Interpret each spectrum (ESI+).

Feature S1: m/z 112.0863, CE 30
68.0504 (31)  83.0611 (74)(C4H7N2+ (CH3N lost))  95.0611 (1000)(C5H7N2+ (NH3 lost))  112.0874 (355)(C5H10N3+ (precursor))
What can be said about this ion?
Best structure, with high confidence: Histamine, NCCc1c[nH]cn1 (C5H9N3, [M+H]+). Retention 1.3 min.
Candidates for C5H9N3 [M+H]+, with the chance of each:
Histamine, NCCc1c[nH]cn1: 97%
other: 3%

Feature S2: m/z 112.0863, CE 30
68.0504 (33)  83.0611 (79)(C4H7N2+ (CH3N lost))  95.0611 (1000)(C5H7N2+ (NH3 lost))  112.0873 (365)(C5H10N3+ (precursor))
Best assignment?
Best structure, with high confidence: Histamine, NCCc1c[nH]cn1 (C5H9N3, [M+H]+). Likely class: Organonitrogen compounds. Retention 1.4 min.
Candidates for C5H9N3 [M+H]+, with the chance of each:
Histamine, NCCc1c[nH]cn1: 97%
other: 3%

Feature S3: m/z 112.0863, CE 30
68.0503 (33)  83.0611 (79)(C4H7N2+ (CH3N lost))  95.0611 (1000)(C5H7N2+ (NH3 lost))  112.0873 (345)(C5H10N3+ (precursor))
Annotation?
Best structure, with high confidence: Histamine, NCCc1c[nH]cn1 (C5H9N3, [M+H]+). Retention 1.5 min.
Candidates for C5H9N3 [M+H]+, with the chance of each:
Histamine, NCCc1c[nH]cn1: 97%
other: 3%

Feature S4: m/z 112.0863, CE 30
68.0503 (34)  83.0611 (76)(C4H7N2+ (CH3N lost))  95.0611 (1000)(C5H7N2+ (NH3 lost))  112.0873 (358)(C5H10N3+ (precursor))
Best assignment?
Best structure, with high confidence: Histamine, NCCc1c[nH]cn1 (C5H9N3, [M+H]+). Retention 1.6 min.
Candidates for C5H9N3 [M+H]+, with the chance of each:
Histamine, NCCc1c[nH]cn1: 97%
other: 3%

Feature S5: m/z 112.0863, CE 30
68.0503 (33)  70.0659 (10)  83.0611 (79)(C4H7N2+ (CH3N lost))  95.0609 (1000)(C5H7N2+ (NH3 lost))  112.0874 (358)(C5H10N3+ (precursor))
What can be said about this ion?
Best structure, with high confidence: Histamine, NCCc1c[nH]cn1 (C5H9N3, [M+H]+). Retention 1.7 min.
Candidates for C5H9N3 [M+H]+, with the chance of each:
Histamine, NCCc1c[nH]cn1: 97%
other: 3%

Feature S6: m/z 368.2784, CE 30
57.0707 (192)(C4H9+)  69.0707 (240)(C5H9+)  70.0658 (136)  71.0864 (183)(C5H11+)  81.0705 (219)(C6H9+)  83.0860 (193)(C6H11+)  85.0290 (131)(C4H5O2+)  88.0764 (155)  95.0861 (342)(C7H11+)  97.1017 (204)(C7H13+)  109.1014 (194)(C8H13+)  110.0605 (158)  111.1173 (143)(C8H15+)  112.0760 (496)  130.0864 (154)  156.1749 (184)(C10H22N+)  256.3000 (450)  283.2628 (1000)(C18H35O2+ (C3H3NO2 lost))  309.2793 (227)(C20H37O2+ (CHNO2 lost))  320.2947 (196)  322.3105 (162)  350.3047 (164)
What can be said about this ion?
Composition C21H38NO4+; not identified further. Retention 1.8 min.

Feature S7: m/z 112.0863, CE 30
68.0503 (32)  70.0659 (13)  83.0611 (77)(C4H7N2+ (CH3N lost))  95.0610 (1000)(C5H7N2+ (NH3 lost))  112.0873 (362)(C5H10N3+ (precursor))
Which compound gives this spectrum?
Best structure, with high confidence: Histamine, NCCc1c[nH]cn1 (C5H9N3, [M+H]+). Likely class: Organonitrogen compounds. Retention 1.8 min.
Candidates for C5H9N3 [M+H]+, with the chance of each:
Histamine, NCCc1c[nH]cn1: 97%
other: 3%

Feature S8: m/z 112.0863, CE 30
68.0504 (35)  70.0661 (13)  83.0611 (78)(C4H7N2+ (CH3N lost))  95.0610 (1000)(C5H7N2+ (NH3 lost))  112.0874 (355)(C5H10N3+ (precursor))
Identity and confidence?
Best structure, with high confidence: Histamine, NCCc1c[nH]cn1 (C5H9N3, [M+H]+). Retention 2.0 min.
Candidates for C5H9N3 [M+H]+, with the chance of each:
Histamine, NCCc1c[nH]cn1: 97%
other: 3%

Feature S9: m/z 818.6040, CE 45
60.0817 (124)  67.0551 (14)  71.0735 (41)  81.0705 (35)  86.0971 (557)(C5H12N+)  87.1003 (49)  95.0861 (19)  98.9847 (19)  104.1073 (40)(C5H14NO+)  125.0000 (312)(C2H6O4P+)  172.1161 (12)  184.0734 (1000)(C5H15NO4P+)  185.0762 (70)  186.0782 (31)  450.0080 (13)  451.0680 (13)  520.9323 (12)  676.8556 (13)  779.9062 (15)  791.3504 (15)
Annotation?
ether phosphatidylcholine; PC O-40:7; C48H84NO7P; [M+H]+. Retention 6.2 min.

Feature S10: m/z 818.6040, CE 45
60.0817 (108)  67.0548 (12)  71.0738 (37)  86.0971 (541)(C5H12N+)  87.1003 (20)  98.9846 (19)  104.1075 (54)(C5H14NO+)  125.0001 (298)(C2H6O4P+)  184.0734 (1000)(C5H15NO4P+)  185.0768 (32)
Identity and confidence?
ether phosphatidylcholine; PC O-40:7; C48H84NO7P; [M+H]+. Retention 6.2 min.

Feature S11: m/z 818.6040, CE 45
60.0817 (107)(C3H10N+)  71.0738 (33)  86.0972 (540)(C5H12N+)  98.9847 (21)  104.1074 (39)  125.0000 (303)(C2H6O4P+)  184.0735 (1000)(C5H15NO4P+)
What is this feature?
ether phosphatidylcholine; PC O-40:7; C48H84NO7P; [M+H]+. Retention 6.3 min.

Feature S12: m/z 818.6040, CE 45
60.0817 (109)(C3H10N+)  71.0737 (36)  86.0971 (535)(C5H12N+)  98.9847 (21)  104.1074 (36)  125.0000 (310)(C2H6O4P+)  184.0734 (1000)(C5H15NO4P+)
What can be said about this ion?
[M+H]+ of PC O-40:7, C48H84NO7P (rule-based lipid annotation). Retention 6.4 min.

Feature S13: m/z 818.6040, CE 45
60.0817 (112)(C3H10N+)  71.0738 (35)  86.0972 (545)(C5H12N+)  98.9846 (20)  104.1074 (36)  125.0000 (311)(C2H6O4P+)  184.0735 (1000)(C5H15NO4P+)
What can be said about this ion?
ether phosphatidylcholine; PC O-40:7; C48H84NO7P; [M+H]+. Retention 6.5 min.

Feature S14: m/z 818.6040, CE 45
60.0817 (107)(C3H10N+)  71.0737 (36)  86.0971 (553)(C5H12N+)  98.9848 (18)  104.1074 (37)  125.0000 (312)(C2H6O4P+)  184.0734 (1000)(C5H15NO4P+)
Which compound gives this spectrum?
ether phosphatidylcholine; PC O-40:7; C48H84NO7P; [M+H]+. Retention 6.5 min.

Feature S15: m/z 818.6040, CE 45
60.0818 (95)  71.0740 (35)  86.0972 (533)(C5H12N+)  98.9848 (23)  104.1076 (28)  125.0001 (293)(C2H6O4P+)  143.0105 (11)  184.0735 (1000)(C5H15NO4P+)
What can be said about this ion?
ether phosphatidylcholine; PC O-40:7; C48H84NO7P; [M+H]+. Sum composition; the individual chains are not resolved. Retention 6.6 min.

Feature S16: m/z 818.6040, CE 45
60.0817 (102)(C3H10N+)  71.0738 (36)  86.0972 (541)(C5H12N+)  98.9847 (21)  104.1075 (31)  125.0001 (305)(C2H6O4P+)  143.0105 (12)  184.0735 (1000)(C5H15NO4P+)
What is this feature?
ether phosphatidylcholine; PC O-40:7; C48H84NO7P; [M+H]+. Retention 6.7 min.

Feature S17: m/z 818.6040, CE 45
60.0817 (108)(C3H10N+)  71.0738 (36)  86.0971 (535)(C5H12N+)  98.9847 (19)  104.1075 (34)  125.0000 (301)(C2H6O4P+)  143.0106 (11)  184.0735 (1000)(C5H15NO4P+)
Best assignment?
Level 3: PC O-40:7 | C48H84NO7P | [M+H]+. Sum composition; the individual chains are not resolved. Retention 6.8 min.

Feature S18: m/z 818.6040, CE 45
60.0817 (102)  71.0738 (38)  86.0971 (528)(C5H12N+)  98.9846 (21)  104.1075 (35)  125.0001 (294)(C2H6O4P+)  143.0103 (12)  184.0735 (1000)(C5H15NO4P+)
Identity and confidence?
Level 3: PC O-40:7 | C48H84NO7P | [M+H]+. Retention 6.8 min.

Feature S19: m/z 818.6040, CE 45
60.0817 (103)(C3H10N+)  67.0550 (13)  71.0738 (35)  86.0971 (538)(C5H12N+)  98.9846 (18)  104.1074 (30)  125.0000 (294)(C2H6O4P+)  143.0105 (12)  184.0734 (1000)(C5H15NO4P+)
Best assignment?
[M+H]+ of PC O-40:7, C48H84NO7P (rule-based lipid annotation). Only the total of carbons and double bonds is known. Retention 6.9 min.

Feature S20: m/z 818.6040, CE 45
60.0817 (106)  67.0551 (12)  71.0738 (38)  81.0707 (11)  86.0972 (528)(C5H12N+)  98.9847 (21)  104.1075 (33)  125.0001 (301)(C2H6O4P+)  143.0105 (12)  184.0735 (1000)(C5H15NO4P+)
Annotation?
[M+H]+ of PC O-40:7, C48H84NO7P (rule-based lipid annotation). Retention 7.0 min.

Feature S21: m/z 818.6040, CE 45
60.0817 (105)  67.0552 (12)  71.0738 (36)  81.0708 (11)  86.0971 (528)(C5H12N+)  98.9846 (19)  104.1075 (33)  125.0000 (286)(C2H6O4P+)  184.0735 (1000)(C5H15NO4P+)
Best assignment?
Lipid: PC O-40:7 (C48H84NO7P, [M+H]+). Only the total of carbons and double bonds is known. Retention 7.1 min.

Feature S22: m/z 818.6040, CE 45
60.0817 (106)  71.0738 (38)  81.0707 (12)  86.0972 (528)(C5H12N+)  95.0859 (10)  98.9848 (20)  104.1075 (34)  125.0001 (297)(C2H6O4P+)  143.0107 (12)  184.0735 (1000)(C5H15NO4P+)
Which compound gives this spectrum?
Lipid: PC O-40:7 (C48H84NO7P, [M+H]+). Retention 7.1 min.

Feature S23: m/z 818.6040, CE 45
60.0817 (109)  71.0737 (37)  86.0971 (524)(C5H12N+)  98.9847 (29)  104.1075 (42)(C5H14NO+)  125.0001 (302)(C2H6O4P+)  184.0734 (1000)(C5H15NO4P+)  217.9463 (11)  346.3006 (11)  810.9475 (13)
Which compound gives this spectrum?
Lipid: PC O-40:7 (C48H84NO7P, [M+H]+). Retention 7.2 min.

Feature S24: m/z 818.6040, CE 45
60.0817 (113)  71.0738 (34)  86.0971 (546)(C5H12N+)  98.9846 (21)  104.1075 (37)  125.0001 (293)(C2H6O4P+)  184.0734 (1000)(C5H15NO4P+)
Annotation?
Lipid: PC O-40:7 (C48H84NO7P, [M+H]+). Retention 7.3 min.

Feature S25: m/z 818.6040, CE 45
60.0817 (105)(C3H10N+)  67.0551 (10)  71.0738 (33)  86.0971 (529)(C5H12N+)  98.9848 (21)  104.1075 (34)  125.0000 (306)(C2H6O4P+)  184.0734 (1000)(C5H15NO4P+)
Annotation?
ether phosphatidylcholine; PC O-40:7; C48H84NO7P; [M+H]+. Sum composition; the individual chains are not resolved. Retention 7.4 min.

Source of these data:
Organism or sample type: Homo sapiens
Mass spectrometer: Thermo LTQ XL
Material: lung tissue
Sample metadata: chromatography: Reversed phase; ACQUITY UPLC BEH C18 (50 x 2.1mm,1.7um)
Title: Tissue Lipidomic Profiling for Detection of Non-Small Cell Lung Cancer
